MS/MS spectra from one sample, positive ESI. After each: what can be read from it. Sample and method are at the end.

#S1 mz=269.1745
> pico m/z 149.133, int. 0.438 C11H17+ (loss of C4H8O4)
> pico m/z 121.101, int. 0.403 C9H13+ (loss of C6H12O4)
> pico m/z 107.085, int. 0.389 C8H11+ (loss of C7H14O4)
> pico m/z 95.086, int. 0.292 C7H11+ (loss of C8H14O4)
> pico m/z 93.070, int. 0.723 C7H9+ (loss of C8H16O4)
> pico m/z 83.085, int. 0.398 C6H11+ (loss of C9H14O4)
> pico m/z 81.070, int. 1.000 C6H9+ (loss of C9H16O4)
> pico m/z 79.054, int. 0.301 C6H7+ (loss of C9H18O4)
> pico m/z 69.070, int. 0.353 C5H9+
> pico m/z 67.054, int. 0.867 C5H7+
What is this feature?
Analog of MG 18:3; mass difference -84.0939, -C6H12. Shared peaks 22, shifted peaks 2. So [M+H]+ of C15H24O4. Treat the relationship as a lead only. It comes off at 4.6 min.

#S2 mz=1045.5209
> pico m/z 421.345, int. 0.687 C30H45O+
> pico m/z 215.179, int. 1.000 C16H23+
> pico m/z 203.180, int. 0.620 C15H23+
> pico m/z 201.164, int. 0.758 C15H21+
> pico m/z 189.164, int. 0.950 C14H21+
> pico m/z 175.148, int. 0.609 C13H19+
> pico m/z 141.018, int. 0.716 C6H5O4+
> pico m/z 109.101, int. 0.544 C8H13+
> pico m/z 95.086, int. 0.491 C7H11+
> pico m/z 85.028, int. 0.966 C4H5O2+
What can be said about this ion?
Ion formula C51H81O22+; adduct and structure open. Likely class: Prenol lipids. It comes off at 4.4 min.

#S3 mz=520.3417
> pico m/z 502.332, int. 0.094 C33H44NO3+ (loss of H2O)
> pico m/z 337.252, int. 0.551 C24H33O+ (loss of C9H13NO3)
> pico m/z 319.242, int. 0.326 C24H31+
> pico m/z 248.128, int. 0.148 C14H18NO3+
> pico m/z 227.179, int. 0.079 C17H23+
> pico m/z 227.143, int. 0.155 C16H19O+
> pico m/z 213.163, int. 0.131 C16H21+
> pico m/z 209.132, int. 0.180 C16H17+
> pico m/z 166.086, int. 1.000 C9H12NO2+
> pico m/z 120.081, int. 0.483 C8H10N+
What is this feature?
Ion formula C33H46NO4+; adduct and structure open. It comes off at 6.0 min.

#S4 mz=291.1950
> pico m/z 273.184, int. 0.691 C18H25O2+ (loss of H2O)
> pico m/z 147.080, int. 0.859 C10H11O+ (loss of C8H16O2)
> pico m/z 145.101, int. 0.839 C11H13+ (loss of C7H14O3)
> pico m/z 131.085, int. 0.825 C10H11+ (loss of C8H16O3)
> pico m/z 119.085, int. 1.000 C9H11+ (loss of C9H16O3)
> pico m/z 107.086, int. 0.599 C8H11+ (loss of C10H16O3)
> pico m/z 97.101, int. 0.604 C7H13+ (loss of C11H14O3)
> pico m/z 95.086, int. 0.652 C7H11+ (loss of C11H16O3)
> pico m/z 93.070, int. 0.692 C7H9+ (loss of C11H18O3)
> pico m/z 81.070, int. 0.843 C6H9+
What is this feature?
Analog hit: FA 18:4;O | [M+H]+ | delta -2.0157 | -H2. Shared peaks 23, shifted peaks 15. Formula C18H26O3, [M+H]+. Suggests two fewer hydrogens (one more ring or double bond). Treat the relationship as a lead only. It comes off at 6.7 min.

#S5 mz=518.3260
> pico m/z 337.252, int. 0.704 C24H33O+ (loss of C9H11NO3)
> pico m/z 319.242, int. 0.455 C24H31+ (loss of C9H13NO4)
> pico m/z 264.123, int. 0.174 C14H18NO4+
> pico m/z 227.179, int. 0.117 C17H23+
> pico m/z 227.143, int. 0.229 C16H19O+
> pico m/z 213.164, int. 0.146 C16H21+
> pico m/z 209.132, int. 0.285 C16H17+
> pico m/z 182.081, int. 1.000 C9H12NO3+
> pico m/z 165.055, int. 0.445 C9H9O3+
> pico m/z 136.076, int. 0.486 C8H10NO+
Annotation?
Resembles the [M+H-2H2O]+ spectrum of Tyr-CA (CC(CCC(=O)NC(Cc1ccc(O)cc1)C(=O)O)C1CCC2C3C(O)CC4CC(O)CCC4(C)C3CC(O)C12C, m/z 536.3370); the precursor differs by -H2O. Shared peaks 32, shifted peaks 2. Ion formula C33H44NO4+. Treat the relationship as a lead only. It comes off at 5.2 min.

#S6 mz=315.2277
> pico m/z 315.228, int. 0.074 C16H31N2O4+ precursor
> pico m/z 298.221, int. 0.072
> pico m/z 297.217, int. 1.000 C16H29N2O3+ (loss of H2O)
> pico m/z 227.175, int. 0.303 C12H23N2O2+ (loss of C4H8O2)
> pico m/z 168.138, int. 0.111 C10H18NO+ (loss of C6H13NO3)
> pico m/z 98.097, int. 0.021
Best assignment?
C16H31N2O4+; most likely C16H30N2O4 as [M+H]+. No structure assigned. It comes off at 4.5 min.

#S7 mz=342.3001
> pico m/z 104.070, int. 0.271 C4H10NO2+
> pico m/z 87.044, int. 0.104 C4H7O2+
> pico m/z 86.060, int. 1.000 C4H8NO+
> pico m/z 85.101, int. 0.021 C6H13+
> pico m/z 57.070, int. 0.021 C4H9+
Annotation?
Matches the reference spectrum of GABA-C16:0. Formula C20H39NO3, ion [M+H]+, structure CCCCCCCCCCCCCCCC(=O)NCCCC(=O)O. Ambiguous: N-Stearoylglycine fits too. It comes off at 8.1 min.

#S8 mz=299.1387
> pico m/z 299.139, int. 0.475 C17H19N2O3+ precursor
> pico m/z 257.129, int. 0.224 C15H17N2O2+ (loss of C2H2O)
> pico m/z 229.133, int. 0.160 C14H17N2O+ (loss of C3H2O2)
> pico m/z 162.055, int. 0.798 C9H8NO2+ (loss of C8H11NO)
> pico m/z 150.091, int. 1.000 C9H12NO+ (loss of C8H7NO2)
> pico m/z 138.091, int. 0.122 C8H12NO+ (loss of C9H7NO2)
> pico m/z 110.097, int. 0.055 C7H12N+ (loss of C10H7NO3)
> pico m/z 108.081, int. 0.135 C7H10N+ (loss of C10H9NO3)
> pico m/z 95.086, int. 0.047 C7H11+
> pico m/z 60.045, int. 0.069 C2H6NO+
Annotation?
Ion formula C17H19N2O3+; adduct and structure open. Another ion of the same compound would help confirm this. It comes off at 4.9 min.

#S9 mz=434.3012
> pico m/z 434.302, int. 0.503 C24H40N3O4+ precursor
> pico m/z 336.228, int. 0.055 C18H30N3O3+ (loss of C6H10O)
> pico m/z 256.190, int. 0.132 C14H26NO3+ (loss of C10H14N2O)
> pico m/z 233.164, int. 0.189 C14H21N2O+
> pico m/z 162.091, int. 1.000 C10H12NO+
> pico m/z 161.107, int. 0.056 C10H13N2+
> pico m/z 158.118, int. 0.174 C8H16NO2+
> pico m/z 105.034, int. 0.071 C7H5O+
> pico m/z 84.081, int. 0.043 C5H10N+
What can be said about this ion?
C24H40N3O4+; most likely C24H39N3O4 as [M+H]+. No structure assigned. It comes off at 4.3 min.

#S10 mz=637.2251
> pico m/z 637.224, int. 0.283 C32H38NaO12+ precursor
> pico m/z 519.867, int. 0.037
> pico m/z 481.172, int. 0.041 C23H29O11+ (loss of C9H9NaO)
> pico m/z 441.148, int. 0.143
> pico m/z 440.144, int. 1.000 C22H25NaO8+•
> pico m/z 425.120, int. 0.163 C21H22NaO8+
> pico m/z 410.133, int. 0.141 C21H23NaO7+•
> pico m/z 217.049, int. 0.034
> pico m/z 175.037, int. 0.033
> pico m/z 167.003, int. 0.033
What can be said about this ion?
C32H38NaO12+; most likely C32H38O12 as [M+Na]+. No structure assigned. It comes off at 4.5 min.
Possible structures for C32H38O12 [M+Na]+ (probability): buddlenol C, COc1cc(C(O)C(CO)Oc2c(OC)cc(C3OCC4C(c5cc(OC)c(O)c(OC)c5)OCC34)cc2OC)ccc1O (0.43); COc1cc(C(O)C(OC)Oc2c(OC)cc(C3OCC4C(c5cc(OC)c(O)c(OC)c5)OCC34)cc2OC)ccc1O (0.11); COc1cc(C2OCC3C(c4cc(OC)c(OC(CO)C(O)c5cccc(O)c5OC)c(OC)c4)OCC23)cc(OC)c1O (0.07); COc1ccc(C(O)C(CO)Oc2c(OC)cc(C3OCC4C(c5cc(OC)c(O)c(OC)c5)OCC34)cc2OC)cc1O (0.07); COc1cc(C(O)C(CO)Oc2c(OC)cc(C3OC(c4cc(OC)c(O)c(OC)c4)C4COCC34)cc2OC)ccc1O (0.03); something else (0.29)

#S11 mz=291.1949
> pico m/z 291.195, int. 0.676 C18H27O3+ precursor
> pico m/z 273.185, int. 0.858 C18H25O2+ (loss of H2O)
> pico m/z 249.148, int. 0.561
> pico m/z 147.080, int. 0.794 C10H11O+ (loss of C8H16O2)
> pico m/z 145.101, int. 0.572 C11H13+ (loss of C7H14O3)
> pico m/z 135.080, int. 0.510 C9H11O+ (loss of C9H16O2)
> pico m/z 119.086, int. 0.877 C9H11+ (loss of C9H16O3)
> pico m/z 109.065, int. 0.395 C7H9O+ (loss of C11H18O2)
> pico m/z 93.070, int. 0.354 C7H9+ (loss of C11H18O3)
> pico m/z 81.070, int. 1.000 C6H9+
What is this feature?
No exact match. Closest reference: FA 18:4;O ([M+H]+ 293.2111), shifted by -2.0157 (-H2). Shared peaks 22, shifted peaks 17. That gives C18H26O3 ([M+H]+). Probably two fewer hydrogens (one more ring or double bond); the site is not known. The link is tentative. It comes off at 5.7 min.

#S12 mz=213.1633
> pico m/z 213.164, int. 1.000 C16H21+ precursor
> pico m/z 185.133, int. 0.036 C14H17+ (loss of C2H4)
> pico m/z 171.117, int. 0.108 C13H15+ (loss of C3H6)
> pico m/z 157.101, int. 0.135 C12H13+ (loss of C4H8)
> pico m/z 145.101, int. 0.044 C11H13+ (loss of C5H8)
> pico m/z 143.086, int. 0.056 C11H11+ (loss of C5H10)
> pico m/z 133.101, int. 0.038 C10H13+ (loss of C6H8)
> pico m/z 131.086, int. 0.038 C10H11+ (loss of C6H10)
> pico m/z 119.086, int. 0.060 C9H11+ (loss of C7H10)
> pico m/z 105.070, int. 0.046 C8H9+ (loss of C8H12)
Annotation?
Ion formula C16H21+; adduct and structure open. It comes off at 5.6 min.

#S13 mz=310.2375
> pico m/z 310.238, int. 1.000 C18H32NO3+ precursor
> pico m/z 292.227, int. 0.424 C18H30NO2+ (loss of H2O)
> pico m/z 291.194, int. 0.099
> pico m/z 109.101, int. 0.099 C8H13+
> pico m/z 109.065, int. 0.133 C7H9O+
> pico m/z 107.086, int. 0.110 C8H11+
> pico m/z 99.081, int. 0.492 C6H11O+
> pico m/z 93.070, int. 0.121 C7H9+
> pico m/z 84.081, int. 0.133
> pico m/z 81.070, int. 0.271 C6H9+
Identity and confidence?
Ion formula C18H32NO3+; adduct and structure open. It comes off at 4.2 min.

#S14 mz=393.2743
> pico m/z 329.200, int. 0.135 C20H27NO3+•
> pico m/z 155.010, int. 0.142
> pico m/z 133.061, int. 1.000 C4H9N2O3+
> pico m/z 118.931, int. 0.062
> pico m/z 109.101, int. 0.117 C8H13+
> pico m/z 96.964, int. 0.061
> pico m/z 95.086, int. 0.090 C7H11+
> pico m/z 88.039, int. 0.376 C3H6NO2+
> pico m/z 87.055, int. 0.321 C3H7N2O+
> pico m/z 81.070, int. 0.207 C6H9+
Best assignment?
C22H37N2O4+; most likely C22H36N2O4 as [M+H]+. No structure assigned. It comes off at 6.8 min.

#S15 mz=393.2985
> pico m/z 358.282, int. 0.323
> pico m/z 357.278, int. 1.000 C24H37O2+ (loss of 2 H2O)
> pico m/z 247.168, int. 0.166 C16H23O2+ (loss of C8H18O2)
> pico m/z 221.153, int. 0.178 C14H21O2+ (loss of C10H20O2)
> pico m/z 215.179, int. 0.217 C16H23+ (loss of C8H18O4)
> pico m/z 195.138, int. 0.142 C12H19O2+ (loss of C12H22O2)
> pico m/z 175.148, int. 0.142 C13H19+
> pico m/z 161.133, int. 0.147 C12H17+
> pico m/z 149.133, int. 0.161 C11H17+
> pico m/z 135.117, int. 0.170 C10H15+
What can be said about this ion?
Putatively ChenoDeoxyCholic acid (C24H40O4, [M+H]+): CC(CCC(=O)O)C1CCC2C3C(O)CC4CC(O)CCC4(C)C3CCC12C The spectrum does not separate it from CC(CCC(=O)O)C1CCC2C3CCC4C(O)C(O)CCC4(C)C3CCC12C. It comes off at 6.7 min.

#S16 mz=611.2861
> pico m/z 611.286, int. 0.874 C35H39N4O6+ precursor
> pico m/z 568.303, int. 0.195
> pico m/z 567.296, int. 1.000 C34H39N4O4+ (loss of CO2)
> pico m/z 565.280, int. 0.304 C34H37N4O4+ (loss of CH2O2)
> pico m/z 551.262, int. 0.203
> pico m/z 539.259, int. 0.145
> pico m/z 538.257, int. 0.870
> pico m/z 537.250, int. 0.216 C32H33N4O4+ (loss of C3H6O2)
> pico m/z 494.268, int. 0.177 C33H36NO3+ (loss of C2H3N3O3)
> pico m/z 465.227, int. 0.205
Which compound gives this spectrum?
C35H39N4O6+; most likely C35H38N4O6 as [M+H]+. No structure assigned. It comes off at 7.4 min.

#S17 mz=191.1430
> pico m/z 191.143, int. 1.000 C13H19O+ precursor
> pico m/z 173.133, int. 0.263 C13H17+ (loss of H2O)
> pico m/z 149.133, int. 0.095 C11H17+ (loss of C2H2O)
> pico m/z 135.080, int. 0.236 C9H11O+ (loss of C4H8)
> pico m/z 133.101, int. 0.196 C10H13+ (loss of C3H6O)
> pico m/z 128.019, int. 0.137
> pico m/z 121.101, int. 0.105 C9H13+ (loss of C4H6O)
> pico m/z 109.101, int. 0.188 C8H13+ (loss of C5H6O)
> pico m/z 107.085, int. 0.093 C8H11+ (loss of C5H8O)
> pico m/z 105.963, int. 0.156
Which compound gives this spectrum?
Ion formula C13H19O+; adduct and structure open. It comes off at 4.5 min.

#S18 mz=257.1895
> pico m/z 257.190, int. 1.000 C18H25O+ precursor
> pico m/z 239.179, int. 0.389 C18H23+ (loss of H2O)
> pico m/z 183.117, int. 0.151 C14H15+ (loss of C4H10O)
> pico m/z 173.133, int. 0.143 C13H17+ (loss of C5H8O)
> pico m/z 171.117, int. 0.225 C13H15+ (loss of C5H10O)
> pico m/z 159.117, int. 0.262 C12H15+ (loss of C6H10O)
> pico m/z 157.101, int. 0.194 C12H13+ (loss of C6H12O)
> pico m/z 145.101, int. 0.700 C11H13+ (loss of C7H12O)
> pico m/z 143.085, int. 0.123 C11H11+ (loss of C7H14O)
> pico m/z 131.085, int. 0.324 C10H11+ (loss of C8H14O)
What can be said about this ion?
Ion formula C18H25O+; adduct and structure open. It comes off at 4.7 min.

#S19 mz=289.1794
> pico m/z 289.180, int. 1.000 C18H25O3+ precursor
> pico m/z 271.169, int. 0.150 C18H23O2+ (loss of H2O)
> pico m/z 233.153, int. 0.106 C15H21O2+ (loss of C3H4O)
> pico m/z 224.124, int. 0.047
> pico m/z 215.143, int. 0.045 C15H19O+ (loss of C3H6O2)
> pico m/z 159.080, int. 0.253 C11H11O+ (loss of C7H14O2)
> pico m/z 147.080, int. 0.052 C10H11O+ (loss of C8H14O2)
> pico m/z 135.080, int. 0.064 C9H11O+ (loss of C9H14O2)
> pico m/z 119.086, int. 0.068 C9H11+ (loss of C9H14O3)
> pico m/z 57.034, int. 0.098 C3H5O+
What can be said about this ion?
Ion formula C18H25O3+; adduct and structure open. It comes off at 5.8 min.

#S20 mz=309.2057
> pico m/z 291.195, int. 0.632 C18H27O3+ (loss of H2O)
> pico m/z 273.185, int. 1.000 C18H25O2+ (loss of 2 H2O)
> pico m/z 263.200, int. 0.461 C17H27O2+ (loss of CH2O2)
> pico m/z 245.190, int. 0.312 C17H25O+ (loss of CH2O2 + H2O)
> pico m/z 245.046, int. 0.163
> pico m/z 165.091, int. 0.158 C10H13O2+ (loss of C8H16O2)
> pico m/z 161.096, int. 0.162
> pico m/z 123.080, int. 0.171 C8H11O+ (loss of C10H18O3)
> pico m/z 119.086, int. 0.177 C9H11+ (loss of C9H18O4)
> pico m/z 93.070, int. 0.158 C7H9+
Annotation?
Level 3: related to the [M+H]+ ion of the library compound, C=CC1(C)CC(O)C2(CCC3C(C)(C(=O)O)CCCC3(C)C2=O)C1, with -C2H2 (-26.0157 Da). 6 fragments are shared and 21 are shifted. So [M+H]+ of C18H28O4. The formula is firmer than the structure. It comes off at 5.0 min.

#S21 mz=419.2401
> pico m/z 360.221, int. 0.093
> pico m/z 338.208, int. 0.023
> pico m/z 337.205, int. 0.368
> pico m/z 319.194, int. 0.213
> pico m/z 318.176, int. 0.104
> pico m/z 317.172, int. 1.000 C17H26NaO4+ (loss of C5H10O2)
Identity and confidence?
C22H36NaO6+; most likely C22H36O6 as [M+Na]+. No structure assigned. It comes off at 7.4 min.

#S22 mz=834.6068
> pico m/z 374.277, int. 0.041
> pico m/z 373.273, int. 0.412 C24H37O3+
> pico m/z 356.266, int. 0.102
> pico m/z 355.263, int. 1.000 C24H35O2+
> pico m/z 337.252, int. 0.059 C24H33O+
> pico m/z 319.241, int. 0.028
> pico m/z 245.153, int. 0.028
Which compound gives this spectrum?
Tentative composition C48H84NO10+. It comes off at 5.6 min.

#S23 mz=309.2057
> pico m/z 291.195, int. 0.655 C18H27O3+ (loss of H2O)
> pico m/z 263.200, int. 0.298 C17H27O2+ (loss of CH2O2)
> pico m/z 245.190, int. 0.453 C17H25O+ (loss of CH2O2 + H2O)
> pico m/z 221.906, int. 0.446
> pico m/z 171.101, int. 0.495 C9H15O3+ (loss of C9H14O)
> pico m/z 165.091, int. 1.000 C10H13O2+ (loss of C8H16O2)
> pico m/z 109.101, int. 0.328 C8H13+
> pico m/z 107.086, int. 0.438 C8H11+
> pico m/z 93.070, int. 0.341 C7H9+
> pico m/z 67.054, int. 0.476 C5H7+
Best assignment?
Ion formula C18H29O4+; adduct and structure open. It comes off at 6.9 min.

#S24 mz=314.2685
> pico m/z 314.269, int. 0.160 C18H36NO3+ precursor
> pico m/z 296.258, int. 0.130 C18H34NO2+ (loss of H2O)
> pico m/z 278.248, int. 0.089
> pico m/z 142.159, int. 0.073
> pico m/z 121.101, int. 0.048 C9H13+ (loss of C9H23NO3)
> pico m/z 95.086, int. 0.062 C7H11+
> pico m/z 93.070, int. 0.055 C7H9+
> pico m/z 81.070, int. 0.069 C6H9+
> pico m/z 72.044, int. 0.097
> pico m/z 60.045, int. 1.000 C2H6NO+
Identity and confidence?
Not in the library, but it fragments like 3-hydroxyhexadecanoyl glycine (CCCCCCCCCCCCCC(O)CC(=O)NCC(=O)O) offset by -15.9949 = -O. 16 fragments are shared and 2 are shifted. That gives C18H35NO3 ([M+H]+). Treat the relationship as a lead only. It comes off at 4.8 min.

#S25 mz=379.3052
> pico m/z 339.190, int. 0.289
> pico m/z 310.846, int. 0.177
> pico m/z 292.836, int. 0.260
> pico m/z 261.734, int. 0.033
> pico m/z 133.086, int. 0.507 C6H13O3+
> pico m/z 120.065, int. 0.052
> pico m/z 89.060, int. 1.000 C4H9O2+
> pico m/z 85.101, int. 0.176 C6H13+
> pico m/z 71.086, int. 0.202 C5H11+
> pico m/z 57.070, int. 0.132 C4H9+
What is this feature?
Ion formula C20H43O6+; adduct and structure open. Another ion of the same compound would help confirm this. It comes off at 7.2 min.

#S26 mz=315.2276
> pico m/z 315.228, int. 1.000 C16H31N2O4+ precursor
> pico m/z 297.217, int. 0.325 C16H29N2O3+ (loss of H2O)
> pico m/z 227.174, int. 0.032
> pico m/z 224.924, int. 0.017
> pico m/z 221.870, int. 0.023
> pico m/z 212.202, int. 0.019 C13H26NO+ (loss of C3H5NO3)
> pico m/z 168.138, int. 0.028 C10H18NO+ (loss of C6H13NO3)
> pico m/z 144.102, int. 0.188 C7H14NO2+ (loss of C9H17NO2)
> pico m/z 95.085, int. 0.025 C7H11+
> pico m/z 67.055, int. 0.022 C5H7+
Which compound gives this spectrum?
Ion formula C16H31N2O4+; adduct and structure open. It comes off at 4.9 min.

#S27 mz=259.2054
> pico m/z 259.206, int. 1.000 C18H27O+ precursor
> pico m/z 241.195, int. 0.259 C18H25+ (loss of H2O)
> pico m/z 224.124, int. 0.525
> pico m/z 173.132, int. 0.344 C13H17+ (loss of C5H10O)
> pico m/z 171.117, int. 0.266 C13H15+ (loss of C5H12O)
> pico m/z 159.117, int. 0.686 C12H15+ (loss of C6H12O)
> pico m/z 147.117, int. 0.243 C11H15+ (loss of C7H12O)
> pico m/z 145.101, int. 0.271 C11H13+ (loss of C7H14O)
> pico m/z 133.101, int. 0.350 C10H13+ (loss of C8H14O)
> pico m/z 105.070, int. 0.295 C8H9+ (loss of C10H18O)
Which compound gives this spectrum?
Ion formula C18H27O+; adduct and structure open. Likely class: Fatty Acyls. It comes off at 5.9 min.

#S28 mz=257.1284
> pico m/z 257.128, int. 1.000 C15H17N2O2+ precursor
> pico m/z 242.105, int. 0.752 C14H14N2O2+•
> pico m/z 239.119, int. 0.097
> pico m/z 230.118, int. 0.095 C14H16NO2+ (loss of HCN)
> pico m/z 229.133, int. 0.949 C14H17N2O+ (loss of CO)
> pico m/z 229.098, int. 0.551 C13H13N2O2+ (loss of C2H4)
> pico m/z 228.089, int. 0.548 C13H12N2O2+•
> pico m/z 212.107, int. 0.367 C14H14NO+ (loss of CH3NO)
> pico m/z 201.138, int. 0.088 C13H17N2+ (loss of C2O2)
> pico m/z 200.094, int. 0.116 C12H12N2O+•
Identity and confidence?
Ion formula C15H17N2O2+; adduct and structure open. It comes off at 4.4 min.

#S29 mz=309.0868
> pico m/z 309.087, int. 0.875 C17H13N2O4+ precursor
> pico m/z 291.195, int. 0.161
> pico m/z 281.092, int. 0.877 C16H13N2O3+ (loss of CO)
> pico m/z 273.185, int. 0.146
> pico m/z 263.081, int. 1.000 C16H11N2O2+ (loss of CH2O2)
> pico m/z 133.101, int. 0.103
> pico m/z 107.086, int. 0.118
> pico m/z 99.080, int. 0.138
> pico m/z 95.085, int. 0.134
> pico m/z 81.070, int. 0.198
What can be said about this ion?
C17H13N2O4+; most likely C17H12N2O4 as [M+H]+. No structure assigned. It comes off at 4.5 min.
Possible structures for C17H12N2O4 [M+H]+ (probability): Flazin, O=C(O)c1cc2c([nH]c3ccccc32)c(-c2ccc(CO)o2)n1 (0.47); O=C(O)c1ccc2c(=O)n3c(c(O)c2n1)-c1ccccc1CC3 (0.07); something else (0.46)

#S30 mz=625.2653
> pico m/z 625.266, int. 0.536 C35H37N4O7+ precursor
> pico m/z 581.277, int. 0.763 C34H37N4O5+ (loss of CO2)
> pico m/z 579.261, int. 0.555 C34H35N4O5+ (loss of CH2O2)
> pico m/z 565.244, int. 0.212 C33H33N4O5+ (loss of C2H4O2)
> pico m/z 553.287, int. 0.252
> pico m/z 552.236, int. 1.000
> pico m/z 551.228, int. 0.230 C32H31N4O5+ (loss of C3H6O2)
> pico m/z 508.246, int. 0.210
> pico m/z 479.206, int. 0.163 C28H31O7+ (loss of C7H6N4)
> pico m/z 166.087, int. 0.074 C9H12NO2+
Identity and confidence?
C35H37N4O7+; most likely C35H36N4O7 as [M+H]+. No structure assigned. It comes off at 7.3 min.

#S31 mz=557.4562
> pico m/z 557.456, int. 1.000 C36H61O4+ precursor
> pico m/z 175.148, int. 0.098 C13H19+
> pico m/z 133.100, int. 0.088 C10H13+
> pico m/z 123.117, int. 0.081 C9H15+
> pico m/z 119.086, int. 0.095 C9H11+
> pico m/z 109.101, int. 0.088 C8H13+
> pico m/z 95.086, int. 0.234 C7H11+
> pico m/z 81.070, int. 0.187 C6H9+
> pico m/z 69.070, int. 0.090 C5H9+
> pico m/z 67.054, int. 0.102 C5H7+
Which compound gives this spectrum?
Ion formula C36H61O4+; adduct and structure open. It comes off at 7.0 min.

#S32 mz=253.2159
> pico m/z 217.195, int. 0.527 C16H25+ (loss of 2 H2O)
> pico m/z 135.117, int. 0.757 C10H15+ (loss of C6H14O2)
> pico m/z 121.101, int. 0.884 C9H13+ (loss of C7H16O2)
> pico m/z 109.101, int. 0.558 C8H13+ (loss of C8H16O2)
> pico m/z 97.101, int. 0.771 C7H13+ (loss of C9H16O2)
> pico m/z 95.085, int. 1.000 C7H11+ (loss of C9H18O2)
> pico m/z 83.086, int. 0.810 C6H11+ (loss of C10H18O2)
> pico m/z 81.070, int. 0.902 C6H9+ (loss of C10H20O2)
> pico m/z 69.070, int. 0.817 C5H9+ (loss of C11H20O2)
> pico m/z 67.054, int. 0.431 C5H7+ (loss of C11H22O2)
Identity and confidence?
Ion formula C16H29O2+; adduct and structure open. It comes off at 5.1 min.

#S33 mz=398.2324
> pico m/z 398.233, int. 0.440 C24H32NO4+ precursor
> pico m/z 357.147, int. 0.243
> pico m/z 296.129, int. 0.106 C18H18NO3+ (piece *C(=O)c1ccccc1C(=O)c1ccc(N(CC)CC)cc1O)
> pico m/z 268.096, int. 0.038
> pico m/z 240.102, int. 0.053 C15H14NO2+ (loss of C9H18O2)
> pico m/z 157.892, int. 0.022
> pico m/z 149.023, int. 1.000 C8H5O3+
> pico m/z 92.898, int. 0.026
> pico m/z 57.070, int. 0.022
What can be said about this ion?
C24H31NO4, seen as [M+H]+; assigned to Diethylamino hydroxybenzoyl hexyl benzoate, CCCCCCOC(=O)c1ccccc1C(=O)c1ccc(N(CC)CC)cc1O. It comes off at 8.4 min.
Possible structures for C24H31NO4 [M+H]+ (probability): Diethylamino hydroxybenzoyl hexyl benzoate, CCCCCCOC(=O)c1ccccc1C(=O)c1ccc(N(CC)CC)cc1O (0.93); something else (0.07)

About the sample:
Species named by the depositors: Mammalia
Instrument: Q Exactive
Method: LC-MS/MS, Q Exactive, DDA
Extract: 50% methanol
Material: in vitro digested food
Title: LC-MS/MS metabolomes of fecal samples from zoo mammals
Tags: Feces
Repository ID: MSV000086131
